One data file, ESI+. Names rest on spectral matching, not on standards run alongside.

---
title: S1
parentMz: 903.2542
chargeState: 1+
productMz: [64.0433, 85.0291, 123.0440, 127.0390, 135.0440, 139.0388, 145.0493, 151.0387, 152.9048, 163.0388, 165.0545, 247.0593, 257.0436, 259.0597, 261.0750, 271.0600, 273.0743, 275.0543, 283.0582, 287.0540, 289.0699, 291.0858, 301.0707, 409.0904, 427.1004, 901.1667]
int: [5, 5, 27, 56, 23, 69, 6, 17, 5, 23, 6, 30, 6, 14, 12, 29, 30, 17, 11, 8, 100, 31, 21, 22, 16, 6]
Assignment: Ion C42H47O22+, likely [M+H]+ of C42H46O22; structure open. Estimated probability 0.99. tR 3.3 min.
Assigned peaks: 409.0904 C22H17O8+; 301.0707 C16H13O6+; 291.0858 C15H15O6+; 289.0699 C15H13O6+; 287.0540 C15H11O6+; 275.0543 C14H11O6+; 271.0600 C15H11O5+; 261.0750 C14H13O5+; 259.0597 C14H11O5+; 257.0436 C14H9O5+; 247.0593 C13H11O5+; 165.0545 C9H9O3+; 163.0388 C9H7O3+; 151.0387 C8H7O3+; 145.0493 C6H9O4+; 139.0388 C7H7O3+; 135.0440 C8H7O2+; 127.0390 C6H7O3+; 123.0440 C7H7O2+; 85.0291 C4H5O2+

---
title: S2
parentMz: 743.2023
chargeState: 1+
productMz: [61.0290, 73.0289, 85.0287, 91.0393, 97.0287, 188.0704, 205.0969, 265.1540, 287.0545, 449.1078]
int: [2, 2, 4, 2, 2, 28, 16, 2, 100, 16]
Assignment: The ion is C32H39O20+. Estimated probability 1.00. tR 3.3 min.
Assigned peaks: 449.1078 C21H21O11+; 287.0545 C15H11O6+

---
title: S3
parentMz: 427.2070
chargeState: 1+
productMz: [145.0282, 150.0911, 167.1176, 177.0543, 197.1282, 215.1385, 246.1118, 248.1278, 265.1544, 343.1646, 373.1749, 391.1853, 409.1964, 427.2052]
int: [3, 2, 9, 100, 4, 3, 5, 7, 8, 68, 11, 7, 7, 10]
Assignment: Ion C20H31N2O8+, likely [M+H]+ of C20H30N2O8; structure open. Estimated probability 0.98. tR 3.3 min.
Possible structures for C20H30N2O8 [M+H]+ (probability): COc1cc(C=CC(=O)NCCCCNCC(=O)C(O)C(O)C(O)CO)ccc1O (in silico) 22%; something else 78%
Assigned peaks: 427.2052 precursor; 409.1964 C20H29N2O7+; 391.1853 C20H27N2O6+; 373.1749 C20H25N2O5+; 343.1646 C19H23N2O4+; 265.1544 C14H21N2O3+; 248.1278 C14H18NO3+; 246.1118 C14H16NO3+; 197.1282 C10H17N2O2+; 177.0543 C10H9O3+; 167.1176 C9H15N2O+

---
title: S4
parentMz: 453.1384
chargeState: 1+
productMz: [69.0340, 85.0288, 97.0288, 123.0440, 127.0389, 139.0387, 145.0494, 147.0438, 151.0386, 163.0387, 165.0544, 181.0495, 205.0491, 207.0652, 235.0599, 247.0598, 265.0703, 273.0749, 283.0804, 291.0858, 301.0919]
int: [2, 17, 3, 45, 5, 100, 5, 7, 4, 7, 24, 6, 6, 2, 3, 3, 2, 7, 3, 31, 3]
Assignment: Ion C21H25O11+, likely [M+H]+ of C21H24O11; structure open. Estimated probability 0.97. tR 3.4 min.
Possible structures for C21H24O11 [M+H]+ (probability): Catechin 7-O-glucopyranoside, OCC1OC(Oc2cc(O)c3c(c2)OC(c2ccc(O)c(O)c2)C(O)C3)C(O)C(O)C1O 50%; Catechin-5-O-glucoside, OCC1OC(Oc2cc(O)cc3c2CC(O)C(c2ccc(O)c(O)c2)O3)C(O)C(O)C1O 17%; Catechin 4'-O-glucopyranoside, OCC1OC(Oc2ccc(C3Oc4cc(O)cc(O)c4CC3O)cc2O)C(O)C(O)C1O 7%; Catechin 3'-glucoside, OCC1OC(Oc2cc(C3Oc4cc(O)cc(O)c4CC3O)ccc2O)C(O)C(O)C1O 5%; something else 21%
Assigned peaks: 291.0858 C15H15O6+; 273.0749 C15H13O5+; 205.0491 C11H9O4+; 181.0495 C9H9O4+; 165.0544 C9H9O3+; 163.0387 C9H7O3+; 151.0386 C8H7O3+; 147.0438 C9H7O2+; 145.0494 C6H9O4+; 139.0387 C7H7O3+; 127.0389 C6H7O3+; 123.0440 C7H7O2+; 85.0288 C4H5O2+

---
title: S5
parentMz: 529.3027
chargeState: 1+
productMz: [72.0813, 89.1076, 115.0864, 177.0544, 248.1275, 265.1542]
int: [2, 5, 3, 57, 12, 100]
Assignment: The ion is C28H41N4O6+. Estimated probability 0.99. tR 3.4 min.
Assigned peaks: 265.1542 C14H21N2O3+; 248.1275 C14H18NO3+; 177.0544 C10H9O3+; 89.1076 C4H13N2+

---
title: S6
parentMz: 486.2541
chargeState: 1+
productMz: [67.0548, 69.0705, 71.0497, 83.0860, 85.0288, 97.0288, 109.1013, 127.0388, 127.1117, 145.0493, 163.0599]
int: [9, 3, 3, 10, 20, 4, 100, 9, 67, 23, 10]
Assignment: Ion C20H40NO12+, likely [M+NH4]+ of C20H36O12; structure open. Estimated probability 0.99. tR 3.4 min.
Assigned peaks: 163.0599 C6H11O5+; 145.0493 C6H9O4+; 127.1117 C8H15O+; 127.0388 C6H7O3+; 109.1013 C8H13+; 85.0288 C4H5O2+; 83.0860 C6H11+; 67.0548 C5H7+

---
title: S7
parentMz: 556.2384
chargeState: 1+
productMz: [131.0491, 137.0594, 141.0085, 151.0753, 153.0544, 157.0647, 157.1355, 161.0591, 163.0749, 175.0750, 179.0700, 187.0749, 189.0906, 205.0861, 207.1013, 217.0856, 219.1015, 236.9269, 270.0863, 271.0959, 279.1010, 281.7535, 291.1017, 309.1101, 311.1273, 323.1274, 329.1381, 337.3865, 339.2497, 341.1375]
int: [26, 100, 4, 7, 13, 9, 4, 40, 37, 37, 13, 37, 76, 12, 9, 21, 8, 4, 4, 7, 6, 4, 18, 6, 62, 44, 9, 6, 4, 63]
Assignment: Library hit: C1(O)C(Oc2ccc(C3OCC(C(O)c4ccc(O)c(OC)c4)C3CO)cc2OC)OC(CO)C(O)C1O; C26H34O12; [M+NH4]+. Stereochemistry is not determined. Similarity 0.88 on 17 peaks. tR 3.5 min.
Assigned peaks: 291.1017 C19H15O3+; 279.1010 C18H15O3+; 271.0959 C16H15O4+; 217.0856 C13H13O3+; 207.1013 C12H15O3+; 205.0861 C12H13O3+; 189.0906 C12H13O2+; 187.0749 C12H11O2+; 175.0750 C11H11O2+; 163.0749 C10H11O2+; 157.0647 C11H9O+; 153.0544 C8H9O3+; 137.0594 C8H9O2+

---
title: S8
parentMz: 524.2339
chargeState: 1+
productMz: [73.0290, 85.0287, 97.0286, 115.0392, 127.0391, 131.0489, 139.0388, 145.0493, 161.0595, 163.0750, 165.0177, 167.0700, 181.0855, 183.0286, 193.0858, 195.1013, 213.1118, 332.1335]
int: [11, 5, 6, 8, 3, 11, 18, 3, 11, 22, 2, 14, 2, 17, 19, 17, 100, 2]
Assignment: Ion C22H38NO13+, likely [M+NH4]+ of C22H34O13; structure open. Estimated probability 0.95. tR 3.5 min.
Possible structures for C22H34O13 [M+NH4]+ (probability): COc1cc(CCCO)cc(OC)c1OC1OC(COC2OCC(O)C(O)C2O)C(O)C(O)C1O (in silico) 14%; something else 86%
Assigned peaks: 213.1118 C11H17O4+; 195.1013 C11H15O3+; 193.0858 C11H13O3+; 183.0286 C8H7O5+; 167.0700 C9H11O3+; 163.0750 C10H11O2+; 161.0595 C10H9O2+; 139.0388 C7H7O3+; 131.0489 C9H7O+; 115.0392 C5H7O3+; 97.0286 C5H5O2+; 85.0287 C4H5O2+; 73.0290 C3H5O2+

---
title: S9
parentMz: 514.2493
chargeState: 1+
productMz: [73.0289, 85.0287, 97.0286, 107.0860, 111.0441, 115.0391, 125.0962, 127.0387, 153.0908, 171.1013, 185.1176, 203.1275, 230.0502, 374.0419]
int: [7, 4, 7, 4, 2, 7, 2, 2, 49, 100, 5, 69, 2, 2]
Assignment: Ion C21H40NO13+, likely [M+NH4]+ of C21H36O13; structure open. Estimated probability 0.97. tR 3.6 min.
Assigned peaks: 203.1275 C10H19O4+; 185.1176 C10H17O3+; 171.1013 C9H15O3+; 153.0908 C9H13O2+; 115.0391 C5H7O3+; 107.0860 C8H11+; 97.0286 C5H5O2+; 73.0289 C3H5O2+

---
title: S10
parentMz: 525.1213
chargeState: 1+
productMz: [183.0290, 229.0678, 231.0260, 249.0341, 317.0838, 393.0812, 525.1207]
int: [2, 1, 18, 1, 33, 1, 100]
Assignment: Ion C21H26NaO14+, likely [M+Na]+ of C21H26O14; structure open. Estimated probability 0.97. tR 3.6 min.
Assigned peaks: 525.1207 precursor; 317.0838 C11H18NaO9+; 231.0260 C10H8NaO5+; 183.0290 C8H7O5+

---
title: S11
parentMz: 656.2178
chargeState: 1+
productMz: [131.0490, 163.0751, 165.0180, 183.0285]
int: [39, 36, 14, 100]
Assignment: Best ion formula, uncertain: C29H38NO16+. Estimated probability 0.70. tR 3.6 min.
Assigned peaks: 183.0285 C8H7O5+; 165.0180 C8H5O4+; 163.0751 C10H11O2+; 131.0490 C9H7O+

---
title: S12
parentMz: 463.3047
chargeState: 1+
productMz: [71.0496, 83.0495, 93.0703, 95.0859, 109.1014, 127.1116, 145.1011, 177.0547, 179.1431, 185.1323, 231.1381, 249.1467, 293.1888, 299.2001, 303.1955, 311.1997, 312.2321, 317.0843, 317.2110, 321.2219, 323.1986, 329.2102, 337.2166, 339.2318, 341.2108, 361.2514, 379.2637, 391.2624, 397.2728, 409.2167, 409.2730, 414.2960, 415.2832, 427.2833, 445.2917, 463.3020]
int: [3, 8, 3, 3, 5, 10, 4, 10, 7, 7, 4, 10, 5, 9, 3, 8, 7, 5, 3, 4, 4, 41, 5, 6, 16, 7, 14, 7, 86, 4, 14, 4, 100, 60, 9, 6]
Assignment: The ion is C27H43O6+. Estimated probability 0.95. tR 3.7 min.
Assigned peaks: 463.3020 precursor; 427.2833 C27H39O4+; 415.2832 C26H39O4+; 409.2730 C27H37O3+; 397.2728 C26H37O3+; 391.2624 C27H35O2+; 379.2637 C26H35O2+; 361.2514 C26H33O+; 329.2102 C21H29O3+; 299.2001 C20H27O2+; 185.1323 C14H17+; 179.1431 C12H19O+; 177.0547 C10H9O3+; 127.1116 C8H15O+; 109.1014 C8H13+; 83.0495 C5H7O+

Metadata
Sample origin: Sarcococca ruscifolia
MS platform: Orbitrap Fusion
Setting: botanical garden, adult live plants
Material: stem
Data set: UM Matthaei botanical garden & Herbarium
